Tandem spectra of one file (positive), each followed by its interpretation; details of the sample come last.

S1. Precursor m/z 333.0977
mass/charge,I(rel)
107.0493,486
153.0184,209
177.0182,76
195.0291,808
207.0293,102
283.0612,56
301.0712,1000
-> C17H17O7+; most likely C17H16O7 as [M+H]+. No structure assigned. Confidence 0.93. RT = 609 s.
Peak assignments: m/z 301.0712 C16H13O6+ loss of CH4O; m/z 283.0612 C16H11O5+ loss of CH6O2; m/z 207.0293 C10H7O5+ loss of C7H10O2; m/z 195.0291 C9H7O5+ loss of C8H10O2; m/z 177.0182 C9H5O4+ loss of C8H12O3; m/z 153.0184 C7H5O4+ loss of C10H12O3; m/z 107.0493 C7H7O+

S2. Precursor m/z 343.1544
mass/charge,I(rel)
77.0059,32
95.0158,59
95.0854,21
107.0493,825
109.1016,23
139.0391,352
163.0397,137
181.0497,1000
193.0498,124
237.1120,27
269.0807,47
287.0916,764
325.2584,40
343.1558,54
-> Ion formula C20H23O5+; adduct and structure open. Confidence 1.00. RT = 618 s.
Peak assignments: m/z 343.1558 C20H23O5+ precursor; m/z 287.0916 C16H15O5+ loss of C4H8; m/z 269.0807 C16H13O4+ loss of C4H10O; m/z 193.0498 C10H9O4+ loss of C10H14O; m/z 181.0497 C9H9O4+ loss of C11H14O; m/z 163.0397 C9H7O3+ loss of C11H16O2; m/z 139.0391 C7H7O3+; m/z 107.0493 C7H7O+

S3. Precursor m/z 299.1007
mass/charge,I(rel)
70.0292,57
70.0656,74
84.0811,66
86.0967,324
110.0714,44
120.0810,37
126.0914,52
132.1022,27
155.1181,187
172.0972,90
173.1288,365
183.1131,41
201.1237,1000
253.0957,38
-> C9H20N2O7P+; most likely C9H19N2O7P as [M+H]+. No structure assigned. Confidence 0.99. RT = 81 s.
Peak assignments: m/z 201.1237 C9H17N2O3+ loss of H3PO4; m/z 173.1288 C8H17N2O2+ loss of CH3O5P; m/z 172.0972 C8H14NO3+ loss of CH6NO4P; m/z 155.1181 C8H15N2O+ loss of CH5O6P; m/z 126.0914 C7H12NO+ loss of C2H8NO6P; m/z 86.0967 C5H12N+; m/z 84.0811 C5H10N+; m/z 70.0656 C4H8N+; m/z 70.0292 C3H4NO+

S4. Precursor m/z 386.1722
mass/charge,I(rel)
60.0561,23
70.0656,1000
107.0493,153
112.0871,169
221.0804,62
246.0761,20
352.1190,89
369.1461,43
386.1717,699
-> Formula only (level 4): C20H23N3O5, [M+H]+. RT = 393 s.
Peak assignments: m/z 386.1717 C20H24N3O5+ precursor; m/z 369.1461 C20H21N2O5+ loss of NH3; m/z 221.0804 C12H13O4+ loss of C8H11N3O; m/z 112.0871 C5H10N3+; m/z 107.0493 C7H7O+; m/z 70.0656 C4H8N+

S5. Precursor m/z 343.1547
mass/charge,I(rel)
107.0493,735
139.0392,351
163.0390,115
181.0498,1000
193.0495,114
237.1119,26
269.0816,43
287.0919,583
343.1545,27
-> Ion formula C20H23O5+; adduct and structure open. Likely class: Linear 1,3-diarylpropanoids. Confidence 1.00. RT = 656 s.
Peak assignments: m/z 343.1545 C20H23O5+ precursor; m/z 287.0919 C16H15O5+ loss of C4H8; m/z 269.0816 C16H13O4+ loss of C4H10O; m/z 193.0495 C10H9O4+ loss of C10H14O; m/z 181.0498 C9H9O4+ loss of C11H14O; m/z 163.0390 C9H7O3+ loss of C11H16O2; m/z 139.0392 C7H7O3+; m/z 107.0493 C7H7O+

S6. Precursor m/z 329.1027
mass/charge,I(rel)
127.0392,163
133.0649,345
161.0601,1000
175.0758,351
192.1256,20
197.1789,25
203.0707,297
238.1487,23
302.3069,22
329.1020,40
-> Ion formula C18H17O6+; adduct and structure open. Confidence 0.99. RT = 455 s.
Peak assignments: m/z 329.1020 C18H17O6+ precursor; m/z 203.0707 C12H11O3+ loss of C6H6O3; m/z 175.0758 C11H11O2+ loss of C7H6O4; m/z 161.0601 C10H9O2+ loss of C8H8O4; m/z 133.0649 C9H9O+ loss of C9H8O5; m/z 127.0392 C6H7O3+

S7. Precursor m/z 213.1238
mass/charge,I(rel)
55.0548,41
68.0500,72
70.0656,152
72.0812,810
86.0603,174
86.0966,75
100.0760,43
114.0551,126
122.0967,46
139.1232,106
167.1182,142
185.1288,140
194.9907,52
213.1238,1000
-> Ion formula C10H17N2O3+; adduct and structure open. Confidence 1.00. RT = 90 s.
Peak assignments: m/z 213.1238 C10H17N2O3+ precursor; m/z 185.1288 C9H17N2O2+ loss of CO; m/z 167.1182 C9H15N2O+ loss of CH2O2; m/z 139.1232 C8H15N2+ loss of C2H2O3; m/z 122.0967 C8H12N+ loss of C2H5NO3; m/z 114.0551 C5H8NO2+ loss of C5H9NO; m/z 100.0760 C5H10NO+ loss of C5H7NO2; m/z 86.0966 C5H12N+ loss of C5H5NO3; m/z 86.0603 C4H8NO+ loss of C6H9NO2; m/z 72.0812 C4H10N+ loss of C6H7NO3; m/z 70.0656 C4H8N+ loss of C6H9NO3; m/z 68.0500 C4H6N+ loss of C6H11NO3; m/z 55.0548 C4H7+ loss of C6H10N2O3

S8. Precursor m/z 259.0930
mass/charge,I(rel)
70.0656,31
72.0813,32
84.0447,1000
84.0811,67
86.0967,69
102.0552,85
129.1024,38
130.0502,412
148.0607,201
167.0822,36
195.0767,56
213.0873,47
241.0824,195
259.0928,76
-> Ion formula C10H15N2O6+; adduct and structure open. Likely class: Carboxylic acids and derivatives. Confidence 1.00. RT = 57 s.
Peak assignments: m/z 259.0928 C10H15N2O6+ precursor; m/z 241.0824 C10H13N2O5+ loss of H2O; m/z 213.0873 C9H13N2O4+ loss of CH2O2; m/z 195.0767 C9H11N2O3+ loss of CH2O2 + H2O; m/z 148.0607 C5H10NO4+ loss of C5H5NO2; m/z 130.0502 C5H8NO3+ loss of C5H7NO3; m/z 102.0552 C4H8NO2+ loss of C6H7NO4; m/z 86.0967 C5H12N+ loss of C5H3NO6; m/z 84.0811 C5H10N+ loss of C5H5NO6; m/z 84.0447 C4H6NO+ loss of C6H9NO5

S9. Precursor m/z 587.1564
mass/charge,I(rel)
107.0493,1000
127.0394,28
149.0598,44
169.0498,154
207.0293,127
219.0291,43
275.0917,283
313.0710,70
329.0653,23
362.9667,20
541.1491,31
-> Tentative composition C32H27O11+. Confidence 0.79. RT = 598 s.
Peak assignments: m/z 313.0710 C17H13O6+; m/z 275.0917 C15H15O5+; m/z 219.0291 C11H7O5+; m/z 207.0293 C10H7O5+; m/z 169.0498 C8H9O4+; m/z 149.0598 C9H9O2+; m/z 107.0493 C7H7O+

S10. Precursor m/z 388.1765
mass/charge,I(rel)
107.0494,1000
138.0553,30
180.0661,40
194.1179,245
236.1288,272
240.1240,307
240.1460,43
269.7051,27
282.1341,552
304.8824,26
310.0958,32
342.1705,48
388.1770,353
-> C21H26NO6+; most likely C21H25NO6 as [M+H]+. No structure assigned. Confidence 0.98. RT = 570 s.
Peak assignments: m/z 388.1770 C21H26NO6+ precursor; m/z 342.1705 C20H24NO4+ loss of CH2O2; m/z 282.1341 C14H20NO5+ loss of C7H6O; m/z 240.1240 C12H18NO4+ loss of C9H8O2; m/z 236.1288 C13H18NO3+ loss of C8H8O3; m/z 194.1179 C11H16NO2+ loss of C10H10O4; m/z 180.0661 C9H10NO3+; m/z 107.0494 C7H7O+

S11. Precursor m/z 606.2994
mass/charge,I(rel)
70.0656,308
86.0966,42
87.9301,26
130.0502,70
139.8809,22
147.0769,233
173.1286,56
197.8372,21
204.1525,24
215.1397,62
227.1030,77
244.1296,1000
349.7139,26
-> Ion formula C25H44N5O12+; adduct and structure open. Confidence 0.93. RT = 193 s.
Peak assignments: m/z 244.1296 C10H18N3O4+; m/z 227.1030 C10H15N2O4+; m/z 215.1397 C10H19N2O3+; m/z 173.1286 C8H17N2O2+; m/z 147.0769 C5H11N2O3+; m/z 130.0502 C5H8NO3+; m/z 86.0966 C5H12N+; m/z 70.0656 C4H8N+

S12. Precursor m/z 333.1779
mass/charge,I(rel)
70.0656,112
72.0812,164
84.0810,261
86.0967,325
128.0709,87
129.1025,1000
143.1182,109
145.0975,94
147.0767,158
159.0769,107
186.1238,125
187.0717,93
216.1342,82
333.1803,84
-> C13H25N4O6+; most likely C13H24N4O6 as [M+H]+. No structure assigned. Confidence 0.96. RT = 38 s.
Peak assignments: m/z 333.1803 C13H25N4O6+ precursor; m/z 216.1342 C9H18N3O3+ loss of C4H7NO3; m/z 187.0717 C7H11N2O4+ loss of C6H14N2O2; m/z 186.1238 C8H16N3O2+ loss of C5H9NO4; m/z 159.0769 C6H11N2O3+ loss of C7H14N2O3; m/z 147.0767 C5H11N2O3+ loss of C8H14N2O3; m/z 145.0975 C6H13N2O2+ loss of C7H12N2O4; m/z 143.1182 C7H15N2O+ loss of C6H10N2O5; m/z 129.1025 C6H13N2O+; m/z 128.0709 C6H10NO2+; m/z 86.0967 C5H12N+; m/z 84.0810 C5H10N+; m/z 72.0812 C4H10N+; m/z 70.0656 C4H8N+

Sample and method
Instrument: Q Exactive
Preparation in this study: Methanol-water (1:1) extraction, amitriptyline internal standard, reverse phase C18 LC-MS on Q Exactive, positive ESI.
Run type: medium control
Medium: diluted BHI
Time: 24 h
Treatment: phloretin
Setting: anaerobic
Method: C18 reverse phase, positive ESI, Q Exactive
Extract: methanol-water (1:1)
Data set: Bacteroides thetaiotaomicron
